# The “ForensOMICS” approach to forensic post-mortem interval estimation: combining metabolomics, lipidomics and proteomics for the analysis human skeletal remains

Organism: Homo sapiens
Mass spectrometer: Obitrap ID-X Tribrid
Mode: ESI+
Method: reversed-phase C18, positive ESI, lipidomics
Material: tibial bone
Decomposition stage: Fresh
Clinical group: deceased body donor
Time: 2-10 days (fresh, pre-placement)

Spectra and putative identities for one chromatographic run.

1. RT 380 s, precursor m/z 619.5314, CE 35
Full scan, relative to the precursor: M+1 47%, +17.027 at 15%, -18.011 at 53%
81.0699:18[C6H9+] 83.0855:10[C6H11+] 95.0855:21[C7H11+] 97.1012:8[C7H13+] 109.1013:9[C8H13+] 121.1013:10 527.4838:25[C36H63O2+ loss of C3H8O3] 545.4942:12[C36H65O3+ loss of C3H6O2] 601.5207:100[C39H69O4+ loss of H2O] 619.5311:59[precursor]
ID: Ion formula C39H71O5+; adduct and structure open. Estimated probability 0.96.

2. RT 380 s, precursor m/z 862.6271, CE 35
227.1282:8 252.2690:10[C17H34N+] 264.2691:100[C18H34N+] 282.2797:11[C18H36NO+] 502.4995:11[C34H64NO+] 520.5100:46[C34H66NO2+] 545.3845:16 547.4005:15 601.5200:13 844.6145:17[C46H86NO12+ loss of H2O]
ID: [M+H]+ of C46H87NO13. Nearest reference: Hex2Cer 18:1;O2/16:0; the fit is partial. Belongs to dihexosylceramide.

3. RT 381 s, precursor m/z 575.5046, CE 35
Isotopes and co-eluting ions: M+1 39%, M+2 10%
79.0543:4[C6H7+] 81.0699:14[C6H9+] 83.0856:4[C6H11+] 85.1013:4[C6H13+] 95.0855:21[C7H11+] 109.1012:9[C8H13+] 123.1171:5[C9H15+] 263.2377:5[C18H31O+] 313.2740:10[C19H37O3+] 575.5044:100[precursor]
ID: Ion formula C37H67O4+; adduct and structure open. Class: Glycerolipids. Estimated probability 1.00.

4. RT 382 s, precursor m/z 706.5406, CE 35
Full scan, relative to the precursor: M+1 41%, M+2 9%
86.0966:10[C5H12N+] 125.0002:7[C2H6O4P+] 184.0739:100[C5H15NO4P+] 185.0773:7 186.0782:7 706.5389:10[precursor]
ID: PC 30:0, C38H76NO8P, [M+H]+; phosphatidylcholine by its class-specific fragments. Only the total of carbons and double bonds is known.

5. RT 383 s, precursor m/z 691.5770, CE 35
84.8778:8 89.0597:13 133.0863:11 177.9634:8 184.0737:100[C5H15NO4P+] 289.8938:8 483.6713:8 541.2239:9
ID: Fragments are those of a sphingomyelin. Mass fits SM 33:0;O2, C38H79N2O6P, as [M+H]+.
